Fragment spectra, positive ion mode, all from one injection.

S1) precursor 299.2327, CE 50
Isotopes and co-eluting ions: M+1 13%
140.1434:999[C9H18N+ (loss of C7H13NO3)] 154.1587:551[C10H20N+ (loss of C6H11NO3)] 69.0698:253[C5H9+] 57.0697:251[C4H9+] 200.1643:196[C11H22NO2+ (loss of C5H9NO)] 84.0809:194[C5H10N+] 71.0854:180[C5H11+] 81.0698:160[C6H9+] 98.0964:157[C6H12N+] 186.1492:151[C10H20NO2+ (loss of C6H11NO)]
Annotation: Composition C16H31N2O3+; not identified further. Eluted at 0.8 min.

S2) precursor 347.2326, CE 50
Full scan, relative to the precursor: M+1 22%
234.1485:999[C14H20NO2+ (loss of C6H11NO)] 188.1434:898[C13H18N+ (loss of C7H13NO3)] 154.1592:842[C10H20N+ (loss of C10H11NO3)] 105.0697:782[C8H9+] 120.0810:401[C8H10N+] 86.0966:379[C5H12N+] 132.0808:368[C9H10N+] 119.0726:268[C8H9N+•] 69.0698:251[C5H9+] 98.0966:239[C6H12N+]
Annotation: Composition C20H31N2O3+; not identified further. Likely class: Carboxylic acids and derivatives. Eluted at 0.8 min.

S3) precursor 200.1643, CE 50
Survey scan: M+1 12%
154.1589:999[C10H20N+ (loss of CH2O2)] 86.0963:590[C5H12N+ (loss of C6H10O2)] 71.0855:500 69.0698:471[C5H9+ (loss of C6H13NO2)] 98.0966:368[C6H12N+ (loss of C5H10O2)] 88.0392:354 112.1122:216[C7H14N+ (loss of C4H8O2)] 56.0496:215[C3H6N+ (loss of C8H16O2)] 200.1646:183[C11H22NO2+ precursor] 70.0652:182[C4H8N+ (loss of C7H14O2)]
Annotation: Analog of 2-methyl-2-(piperidin-1-yl)propanoic acid (CC(C)(C(=O)O)N1CCCCC1); mass difference +28.0313, +C2H4. That gives C11H21NO2 ([M+H]+). The scaffold is a hypothesis. May be an in-source fragment of S1. Eluted at 0.8 min.

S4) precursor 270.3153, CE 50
270.3154:999[C18H40N+ precursor] 158.1903:250[C10H24N+ (loss of C8H16)] 112.0755:161 225.1592:150 57.0699:147[C4H9+] 84.0807:83 141.1018:83 69.0696:82[C5H9+] 86.0965:76[C5H12N+ (loss of C13H28)] 55.0543:74[C4H7+]
Annotation: Composition C18H40N+; not identified further. Likely class: Organonitrogen compounds. Eluted at 0.8 min.

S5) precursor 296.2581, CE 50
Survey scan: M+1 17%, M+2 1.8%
57.0698:999[C4H9+] 67.0541:695[C5H7+] 81.0697:621[C6H9+] 69.0697:469[C5H9+] 95.0854:461[C7H11+] 55.0541:442[C4H7+] 93.0697:360[C7H9+] 55.0177:348[C3H3O+] 79.0541:345[C6H7+] 107.0854:253[C8H11+ (loss of C10H23NO2)]
Annotation: Composition C18H34NO2+; not identified further. Eluted at 0.8 min.

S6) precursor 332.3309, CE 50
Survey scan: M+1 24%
91.0541:999[C7H7+] 58.0650:376[C3H8N+] 332.3310:342[C23H42N+ precursor] 240.2686:257[C16H34N+ (loss of C7H8)]
Annotation: Benzyl-dimethyl-tetradecylammonium, CCCCCCCCCCCCCC[N+](C)(C)Cc1ccccc1 or a close isomer (C23H42N, [M]+). Likely class: Benzene and substituted derivatives. Eluted at 0.8 min.
Ranked candidates for C23H42N [M]+: Benzyl-dimethyl-tetradecylammonium, CCCCCCCCCCCCCC[N+](C)(C)Cc1ccccc1 (97%); other (3%)

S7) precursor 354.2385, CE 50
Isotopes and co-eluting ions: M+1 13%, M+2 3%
195.1490:999[C11H19N2O+ (loss of C7H13NO3)] 82.0650:509[C5H8N+] 139.0865:191[C7H11N2O+] 127.0869:145[C6H11N2O+] 167.1551:93 110.0602:83[C6H8NO+] 177.1384:78[C11H17N2+ (loss of C7H15NO4)] 86.0964:73[C5H12N+] 69.0698:70[C5H9+] 55.0540:42[C4H7+]
Annotation: C18H32N3O4+; most likely C18H31N3O4 as [M+H]+. No structure assigned. Likely class: Carboxylic acids and derivatives. Eluted at 0.8 min.

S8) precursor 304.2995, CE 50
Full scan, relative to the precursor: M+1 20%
91.0541:999[C7H7+] 58.0650:381[C3H8N+] 304.2996:376[C21H38N+ precursor] 212.2372:232[C14H30N+ (loss of C7H8)]
Annotation: Benzododecinium, CCCCCCCCCCCC[N+](C)(C)Cc1ccccc1 or a close isomer (C21H38N, [M]+). Likely class: Benzene and substituted derivatives. Eluted at 0.8 min.
Ranked candidates for C21H38N [M]+: Benzododecinium, CCCCCCCCCCCC[N+](C)(C)Cc1ccccc1 (97%); other (3%)

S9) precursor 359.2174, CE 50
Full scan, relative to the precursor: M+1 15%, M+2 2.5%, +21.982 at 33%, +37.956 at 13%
129.0543:999[C6H9O3+] 59.0490:946[C3H7O+] 70.0650:817[C4H8N+] 86.0964:554[C5H12N+] 166.0864:461[C9H12NO2+ (loss of C8H19NO4)] 72.0809:442[C4H10N+] 97.0284:424[C5H5O2+] 61.0105:239 101.0597:212[C5H9O2+] 120.0813:181[C8H10N+]
Annotation: C17H31N2O6+; most likely C17H30N2O6 as [M+H]+. No structure assigned. Likely class: Carboxylic acids and derivatives. Eluted at 0.8 min.

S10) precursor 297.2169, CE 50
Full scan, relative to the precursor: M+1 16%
70.0651:999[C4H8N+] 200.1639:847[C11H22NO2+ (loss of C5H7NO)] 86.0965:562[C5H12N+] 154.1591:289[C10H20N+ (loss of C6H9NO3)] 72.0807:263[C4H10N+] 138.0909:236[C8H12NO+ (loss of C8H17NO2)] 69.0702:211[C5H9+]
Annotation: Composition C16H29N2O3+; not identified further. Likely class: Carboxylic acids and derivatives. Eluted at 0.8 min.

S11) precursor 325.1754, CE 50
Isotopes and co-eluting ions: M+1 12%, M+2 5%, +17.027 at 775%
70.0650:999[C4H8N+] 166.0864:420[C9H12NO2+ (loss of C7H13NO3)] 97.0283:382[C5H5O2+] 72.0806:227[C4H10N+] 86.0966:197[C5H12N+] 138.0915:181[C8H12NO+ (loss of C8H13NO4)] 325.1754:165[C16H25N2O5+ precursor] 69.0336:109[C4H5O+] 279.1725:50 50.9136:48
Annotation: C16H25N2O5+; most likely C16H24N2O5 as [M+H]+. No structure assigned. Likely class: Carboxylic acids and derivatives. Eluted at 0.8 min.

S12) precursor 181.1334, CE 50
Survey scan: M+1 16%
125.0709:999[C6H9N2O+ (loss of C4H8)] 70.0650:759[C4H8N+ (loss of C6H9NO)] 181.1307:288 84.0443:262[C4H6NO+ (loss of C6H11N)] 153.1018:214[C8H13N2O+ (loss of C2H4)] 139.0865:109[C7H11N2O+ (loss of C3H6)] 82.0648:84[C5H8N+ (loss of C5H9NO)] 153.1385:64[C9H17N2+ (loss of CO)] 138.0791:64 68.0494:63[C4H6N+ (loss of C6H11NO)]
Annotation: Composition C10H17N2O+; not identified further. Eluted at 0.8 min.

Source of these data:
Organism or sample type: Escherichia coli
Acquired on: Thermo Orbitrap Exploris 240
Run details: material: culture supernatant; dose: 4x MIC; time: 0 h; strain: clinical isolate
Title: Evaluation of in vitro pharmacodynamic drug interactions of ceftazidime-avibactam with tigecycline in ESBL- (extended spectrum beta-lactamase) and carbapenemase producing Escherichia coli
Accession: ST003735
